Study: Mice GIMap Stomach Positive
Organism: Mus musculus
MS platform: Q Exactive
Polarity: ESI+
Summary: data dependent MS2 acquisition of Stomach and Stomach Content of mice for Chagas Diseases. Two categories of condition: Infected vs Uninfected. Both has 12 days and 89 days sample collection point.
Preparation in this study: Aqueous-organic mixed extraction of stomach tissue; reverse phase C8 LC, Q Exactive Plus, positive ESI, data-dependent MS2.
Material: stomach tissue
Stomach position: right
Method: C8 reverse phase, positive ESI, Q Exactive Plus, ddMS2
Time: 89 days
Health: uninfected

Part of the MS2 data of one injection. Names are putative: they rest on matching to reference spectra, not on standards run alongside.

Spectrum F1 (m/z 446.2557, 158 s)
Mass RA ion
55.0545 437 C4H7+
67.0542 728 C5H7+
81.0697 637 C6H9+
86.0962 489 C5H12N+
93.0697 488 C7H9+
95.0853 476 C7H11+
109.1009 588 C8H13+
139.1113 435 C9H15O+
155.1063 490 C9H15O2+
290.1414 550 C13H24NO4S+
293.2106 770 C18H29O3+
307.2258 907 C19H31O3+
428.2453 779 C22H38NO5S+
446.2580 999 precursor
Best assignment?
Best ion formula, uncertain: C22H40NO6S+.

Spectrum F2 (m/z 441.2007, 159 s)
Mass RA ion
72.0806 24
89.0383 54
89.1070 16
117.0332 191 C8H5O+
134.0359 11
135.0438 11
145.0280 542 C9H5O2+
149.0594 71 C9H9O2+
177.0542 999 C10H9O3+
186.0546 36
248.1273 28 C14H18NO3+
265.1540 327 C14H21N2O3+
291.1334 32 C15H19N2O4+
441.2044 28 precursor
What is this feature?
[M+H]+ of C24H28N2O6. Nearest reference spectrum Diferuloyl putrescine, COc1cc(C=CC(=O)NCCCCNC(=O)C=Cc2ccc(O)c(OC)c2)ccc1O; the fit is partial, so an isomer is as likely.

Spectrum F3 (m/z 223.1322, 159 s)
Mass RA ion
53.0388 611 C4H5+
67.0542 685 C5H7+
79.0541 374 C6H7+
81.0333 999 C5H5O+
81.0697 812 C6H9+
91.0540 258 C7H7+
93.0697 402 C7H9+
95.0489 300 C6H7O+
95.0853 466 C7H11+
107.0489 295 C7H7O+
123.0801 340 C8H11O+
135.1165 271 C10H15+
159.1165 230 C12H15+
177.0542 256
Which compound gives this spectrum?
Ion formula C13H19O3+; adduct and structure open.

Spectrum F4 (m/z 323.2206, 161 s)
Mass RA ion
67.0542 651 C5H7+
79.0541 685 C6H7+
81.0698 999 C6H9+
91.0541 622 C7H7+
93.0697 744 C7H9+
95.0854 780 C7H11+
105.0697 557 C8H9+
107.0489 559 C7H7O+
107.0853 549 C8H11+
119.0853 569 C9H11+
273.1844 925
291.1948 602
305.2107 841 C19H29O3+
323.2213 636 precursor
What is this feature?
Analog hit: FA 18:3;O2 | [M+H-H2O]+ | delta +30.0106 | +CH2O. Ion formula C19H31O4+. Treat the relationship as a lead only.

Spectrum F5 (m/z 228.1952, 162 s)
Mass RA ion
55.0544 332 C4H7+
67.0542 506 C5H7+
69.0698 228 C5H9+
81.0697 491 C6H9+
83.0853 310 C6H11+
93.0697 125 C7H9+
95.0853 999 C7H11+
97.1010 190 C7H13+
109.1009 493 C8H13+
119.0852 111 C9H11+
133.1009 126 C10H13+
175.1478 459 C13H19+
193.1584 249 C13H21O+
228.1959 142 precursor
Which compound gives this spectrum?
Ion formula C13H26NO2+; adduct and structure open.

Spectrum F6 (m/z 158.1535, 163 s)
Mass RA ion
56.0497 20 C3H6N+
57.0701 146 C4H9+
69.0698 12
70.0651 27 C4H8N+
84.0442 15
84.0806 11
86.0962 22 C5H12N+
102.0548 10
102.0911 412 C5H12NO+
112.0754 49
112.1118 59 C7H14N+
116.1069 10
140.0704 10
158.1536 999 precursor
Which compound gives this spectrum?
C9H20NO+; most likely C9H19NO as [M+H]+. No structure assigned.
Candidates for C9H19NO [M+H]+, with the chance of each: 12% N,N-dibutylformamide, CCCCN(C=O)CCCC | 4% N-(2-methylpropyl)pentanamide, CCCCC(=O)NCC(C)C | 84% none of these

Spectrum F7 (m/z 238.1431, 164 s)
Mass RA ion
67.0542 14
91.0540 18
94.0649 22
108.0805 24
109.0646 110 C7H9O+
109.1010 21
119.0853 34
135.1040 11
136.1118 149 C9H14N+
137.0958 48 C9H13O+
148.0752 41 C9H10NO+
150.1274 24
178.1222 999 C11H16NO+
238.1432 825 precursor
Which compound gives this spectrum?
C13H20NO3+; most likely C13H19NO3 as [M+H]+. No structure assigned.

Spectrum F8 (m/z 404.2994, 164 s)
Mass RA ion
55.0545 218 C4H7+
67.0542 339 C5H7+
71.0855 271 C5H11+
79.0541 187 C6H7+
81.0698 269 C6H9+
93.0697 182 C7H9+
95.0853 177 C7H11+
97.1010 225 C7H13+
107.0854 175 C8H11+
125.0958 215 C8H13O+
173.1170 167 C9H17O3+
227.1273 308
277.2156 306 C18H29O2+
351.2521 999 C21H35O4+
Annotation?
C21H42NO6+; most likely C21H38O6 as [M+NH4]+. No structure assigned.

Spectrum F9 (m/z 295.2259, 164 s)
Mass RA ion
55.0544 330 C4H7+
67.0542 641 C5H7+
71.0854 394 C5H11+
79.0541 317 C6H7+
81.0697 544 C6H9+
83.0853 244 C6H11+
93.0697 373 C7H9+
95.0853 326 C7H11+
107.0853 302 C8H11+
109.1010 252 C8H13+
137.0594 234 C8H9O2+
151.1114 216 C10H15O+
277.2154 999 C18H29O2+
295.2258 882 precursor
Which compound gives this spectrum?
Ion formula C18H31O3+; adduct and structure open.

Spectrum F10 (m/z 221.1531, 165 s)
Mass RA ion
67.0542 476 C5H7+
79.0541 526 C6H7+
81.0697 647 C6H9+
91.0540 536 C7H7+
93.0697 999 C7H9+
95.0489 624 C6H7O+
95.0853 504 C7H11+
105.0697 551 C8H9+
107.0490 278 C7H7O+
107.0853 617 C8H11+
109.1010 268 C8H13+
119.0853 461 C9H11+
161.1322 372 C12H17+
221.1531 859 precursor
Best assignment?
Ion formula C14H21O2+; adduct and structure open.

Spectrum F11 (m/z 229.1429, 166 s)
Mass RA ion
55.0544 95 C4H7+
57.0337 190 C3H5O+
59.0493 47 C3H7O+
67.0542 999 C5H7+
81.0697 161 C6H9+
83.0853 73 C6H11+
91.0541 73 C7H7+
95.0853 78 C7H11+
109.1010 977 C8H13+
119.0853 74 C9H11+
137.0959 48 C9H13O+
155.1063 217 C9H15O2+
173.1170 184 C9H17O3+
229.1428 568 precursor
What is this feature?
C12H21O4+; most likely C12H20O4 as [M+H]+. No structure assigned.

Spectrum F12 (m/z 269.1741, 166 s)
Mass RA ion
55.0545 228 C4H7+
57.0337 282 C3H5O+
67.0542 817 C5H7+
69.0698 266 C5H9+
79.0541 464 C6H7+
81.0697 999 C6H9+
91.0540 288 C7H7+
93.0697 747 C7H9+
95.0853 292 C7H11+
107.0853 345 C8H11+
149.1322 428 C11H17+
159.1165 321 C12H15+
177.1270 197 C12H17O+
269.1741 993 precursor
Annotation?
Ion formula C15H25O4+; adduct and structure open.

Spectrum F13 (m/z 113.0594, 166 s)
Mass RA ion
53.0025 31 C3HO+
55.0180 15
67.0542 19
69.0335 745 C4H5O+
70.0287 391
70.0651 20
90.0006 20
95.0240 34
96.0078 236
96.0442 25
113.0595 999 precursor
Best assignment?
Ion formula C6H9O2+; adduct and structure open. Class: Carboxylic acids and derivatives.
Candidates for C6H10O3 [M+H-H2O]+, with the chance of each: 31% (Hydroxyethyl)methacrylate, C=C(C)C(=O)OCCO | 69% none of these

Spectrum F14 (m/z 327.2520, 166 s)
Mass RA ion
55.0545 556 C4H7+
67.0543 839 C5H7+
69.0698 529 C5H9+
79.0541 508 C6H7+
81.0698 871 C6H9+
83.0853 316 C6H11+
91.0540 401 C7H7+
93.0697 637 C7H9+
95.0854 731 C7H11+
107.0853 417 C8H11+
109.1010 476 C8H13+
277.2156 999 C18H29O2+
291.1949 467
295.2261 384 C18H31O3+
Best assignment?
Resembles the [M+H-H2O]+ spectrum of FA 18:1;O methyl ester (m/z 295.2632); the precursor differs by +O2. Ion formula C19H35O4+. The scaffold is a hypothesis.

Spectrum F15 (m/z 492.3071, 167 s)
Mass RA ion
60.0809 75 C3H10N+
67.0542 10
71.0728 29
81.0698 13
86.0962 340 C5H12N+
98.9840 27
104.1068 130 C5H14NO+
124.9996 225 C2H6O4P+
184.0730 999 C5H15NO4P+
474.2970 16
492.3077 54 precursor
Best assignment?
lysophosphatidylcholine; LPC 16:2; C24H46NO7P; [M+H]+.

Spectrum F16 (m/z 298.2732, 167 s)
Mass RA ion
55.0545 166 C4H7+
57.0701 104 C4H9+
67.0543 334 C5H7+
69.0699 152 C5H9+
79.0541 158 C6H7+
81.0697 308 C6H9+
83.0854 123 C6H11+
91.0542 103 C7H7+
93.0698 147 C7H9+
95.0853 280 C7H11+
109.1009 126 C8H13+
136.0619 100
280.2339 222
280.2633 999 C18H34NO+
Best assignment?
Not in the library, but it fragments like SPB 17:1;O2 offset by +12.0000 = +C. Ion C18H36NO2+, neutral C18H35NO2. The formula is firmer than the structure.

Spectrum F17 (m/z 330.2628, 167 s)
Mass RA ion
55.0544 554 C4H7+
67.0542 322 C5H7+
71.0854 385 C5H11+
79.0541 208 C6H7+
81.0697 305 C6H9+
83.0853 362 C6H11+
97.1010 793 C7H13+
99.0802 212 C6H11O+
107.0853 234 C8H11+
125.0958 643 C8H13O+
171.1012 526 C9H15O3+
189.1117 786 C9H17O4+
277.2155 999 C18H29O2+
295.2260 333 C18H31O3+
Best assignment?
Ion formula C18H36NO4+; adduct and structure open.

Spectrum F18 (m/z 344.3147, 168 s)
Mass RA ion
55.0544 68 C4H7+
57.0700 60 C4H9+
60.0445 999 C2H6NO+
67.0542 176 C5H7+
69.0699 71 C5H9+
72.0807 61 C4H10N+
81.0697 82 C6H9+
85.0282 271 C4H5O2+
86.0962 108 C5H12N+
95.0853 74 C7H11+
278.2836 68 C19H36N+
308.2939 264 C20H38NO+
326.3039 77 C20H40NO2+
344.3163 352 precursor
What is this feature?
Ion formula C20H42NO3+; adduct and structure open.

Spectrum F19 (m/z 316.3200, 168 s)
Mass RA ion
53.0025 6
57.0700 126 C4H9+
60.0445 6
67.0542 5
70.0650 122
71.0854 58 C5H11+
85.1010 32 C6H13+
88.0755 209
95.0853 5
102.0912 8
106.0860 276
298.3089 14 C19H40NO+
316.3199 999 precursor
What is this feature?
Ion formula C19H42NO2+; adduct and structure open.

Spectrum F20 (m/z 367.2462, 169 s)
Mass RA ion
55.0544 164 C4H7+
67.0542 154 C5H7+
71.0854 208 C5H11+
79.0541 118 C6H7+
81.0697 133 C6H9+
93.0697 78 C7H9+
95.0853 69 C7H11+
97.1010 78 C7H13+
99.0801 97 C6H11O+
107.0852 82 C8H11+
125.0958 81 C8H13O+
275.1998 147 C18H27O2+
293.2104 531 C18H29O3+
367.2452 999 precursor
What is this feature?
Ion formula C21H35O5+; adduct and structure open.

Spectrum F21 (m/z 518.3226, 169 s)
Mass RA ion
60.0809 113 C3H10N+
67.0542 17
71.0728 44
79.0541 12
81.0697 13
86.0962 406 C5H12N+
93.0696 12
95.0852 10
98.9839 32
104.1067 528 C5H14NO+
124.9995 255 C2H6O4P+
184.0729 999 C5H15NO4P+
500.3120 38
518.3227 154 precursor
Annotation?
[M+H]+ of LPC 18:3, C26H48NO7P (rule-based lipid annotation).

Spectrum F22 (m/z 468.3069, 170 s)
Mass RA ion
57.0701 38
60.0809 162 C3H10N+
67.0543 34
71.0729 54
81.0697 30
86.0962 491 C5H12N+
95.0852 34
98.9839 31
104.1068 977 C5H14NO+
124.9995 271 C2H6O4P+
184.0730 999 C5H15NO4P+
285.2410 27
450.2966 91 C22H45NO6P+
468.3075 372 precursor
What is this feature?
lysophosphatidylcholine; LPC 14:0; C22H46NO7P; [M+H]+.

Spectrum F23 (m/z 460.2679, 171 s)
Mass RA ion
69.0335 53 C4H5O+
83.0490 17
85.0283 14
91.0540 42 C7H7+
105.0697 13
107.0853 126 C8H11+
111.0439 15
119.0853 999 C9H11+
129.0544 18
133.0646 21
135.0801 207 C9H11O+
147.0649 13
281.1375 44 C15H21O5+
415.2103 80 C24H31O6+
Annotation?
Level 4: C26H38NO6+.

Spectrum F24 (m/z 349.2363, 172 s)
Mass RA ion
55.0544 265 C4H7+
57.0337 317 C3H5O+
67.0542 421 C5H7+
79.0541 583 C6H7+
81.0697 491 C6H9+
91.0540 392 C7H7+
93.0697 486 C7H9+
95.0853 265 C7H11+
105.0696 337 C8H9+
107.0853 361 C8H11+
119.0852 271 C9H11+
219.1738 699 C15H23O+
275.1999 522 C18H27O2+
349.2353 999 precursor
What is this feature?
Ion formula C21H33O4+; adduct and structure open.

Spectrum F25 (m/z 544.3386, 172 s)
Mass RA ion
60.0809 75 C3H10N+
71.0728 34
86.0961 357 C5H12N+
98.9839 34
104.1066 56 C5H14NO+
124.9995 257
184.0728 999
544.3378 24 precursor
Which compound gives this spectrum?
Ion formula C26H52NNaO7P+; adduct and structure open. This ion alone may not settle the call.

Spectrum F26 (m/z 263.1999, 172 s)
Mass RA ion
55.0544 281 C4H7+
67.0542 336 C5H7+
79.0540 532 C6H7+
81.0697 422 C6H9+
91.0540 633 C7H7+
93.0696 807 C7H9+
95.0853 213 C7H11+
105.0696 696 C8H9+
107.0852 290 C8H11+
119.0852 657 C9H11+
133.1008 497 C10H13+
147.1163 272 C11H15+
245.1894 215 C17H25O+
263.2000 999 precursor
Which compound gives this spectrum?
Ion formula C17H27O2+; adduct and structure open.

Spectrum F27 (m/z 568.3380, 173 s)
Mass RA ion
60.0809 91 C3H10N+
71.0728 41
86.0962 396 C5H12N+
98.9839 36
104.1067 208 C5H14NO+
124.9995 263 C2H6O4P+
168.1015 11
184.0729 999 C5H15NO4P+
196.0963 19
550.3266 15
568.3376 44 precursor
Which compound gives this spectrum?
Lipid: LPC 22:6 (C30H50NO7P, [M+H]+).

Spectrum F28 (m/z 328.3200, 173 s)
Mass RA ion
55.0544 82 C4H7+
56.0497 118 C3H6N+
57.0701 57 C4H9+
67.0542 101 C5H7+
69.0698 75 C5H9+
71.0855 37 C5H11+
79.0541 50 C6H7+
81.0697 79 C6H9+
83.0853 51 C6H11+
93.0697 42 C7H9+
95.0853 69 C7H11+
280.2992 97 C19H38N+
292.2992 70 C20H38N+
310.3096 999 C20H40NO+
Identity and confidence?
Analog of SPB 17:1;O2; mass difference +42.0470, +C3H6. Ion C20H42NO2+, neutral C20H41NO2. Reads as C3H6 more (longer chain). Treat the relationship as a lead only.

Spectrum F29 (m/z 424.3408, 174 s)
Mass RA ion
55.0544 60 C4H7+
57.0337 32
60.0809 130 C3H10N+
67.0542 39
69.0698 77 C5H9+
81.0697 55 C6H9+
83.0854 44 C6H11+
84.0806 33
85.0282 999 C4H5O2+
95.0853 49 C7H11+
252.2679 87 C17H34N+
270.2784 44 C17H36NO+
406.2703 34
424.3403 661 precursor
Which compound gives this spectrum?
Ion formula C25H46NO4+; adduct and structure open. Class: Fatty Acyls.

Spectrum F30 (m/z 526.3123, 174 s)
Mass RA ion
57.0701 303 C4H9+
60.0445 157 C2H6NO+
67.0542 103 C5H7+
71.0854 177 C5H11+
81.0697 121 C6H9+
88.0391 759 C3H6NO2+
95.0853 152 C7H11+
98.9840 379 H4O4P+
106.0497 324 C3H8NO3+
155.0100 283 C3H8O5P+
341.3041 999 C21H41O3+
354.2997 100 C21H40NO3+
385.2729 103
421.2704 239 C21H42O6P+
Identity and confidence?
Lipid LPS 18:0 (C24H48NO9P, [M+H]+); chains and positions are not fixed.

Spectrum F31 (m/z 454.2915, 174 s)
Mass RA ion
57.0701 196 C4H9+
62.0602 238 C2H8NO+
67.0542 42 C5H7+
71.0854 120 C5H11+
81.0698 57 C6H9+
83.0854 40
85.1010 73 C6H13+
95.0853 89 C7H11+
98.9840 53 H4O4P+
155.0100 52 C3H8O5P+
282.2785 104 C18H36NO+
313.2729 999 C19H37O3+
393.2392 70 C19H38O6P+
436.2811 50 C21H43NO6P+
Which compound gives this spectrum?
LPE 16:0, C21H44NO7P, [M+H]+; lysophosphatidylethanolamine by its class-specific fragments.

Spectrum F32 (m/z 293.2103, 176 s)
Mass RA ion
67.0542 203 C5H7+
79.0541 182 C6H7+
81.0697 229 C6H9+
91.0540 196 C7H7+
93.0697 197 C7H9+
95.0489 240 C6H7O+
95.0853 154 C7H11+
105.0697 150 C8H9+
107.0853 117 C8H11+
119.0853 124 C9H11+
151.1114 362 C10H15O+
219.1739 539 C15H23O+
275.2000 271 C18H27O2+
293.2104 999 precursor
Which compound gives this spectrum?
Ion formula C18H29O3+; adduct and structure open.

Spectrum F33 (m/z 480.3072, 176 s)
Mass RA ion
55.0544 143 C4H7+
57.0337 60 C3H5O+
57.0701 71 C4H9+
62.0601 119 C2H8NO+
67.0542 111 C5H7+
69.0698 184 C5H9+
81.0697 127 C6H9+
83.0853 126 C6H11+
93.0697 70 C7H9+
95.0853 127 C7H11+
97.1010 77 C7H13+
121.1009 63 C9H13+
308.2939 59 C20H38NO+
339.2885 999 C21H39O3+
Best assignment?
Fragments are those of a lysophosphatidylethanolamine. Mass fits LPE 18:1, C23H46NO7P, as [M+H]+.
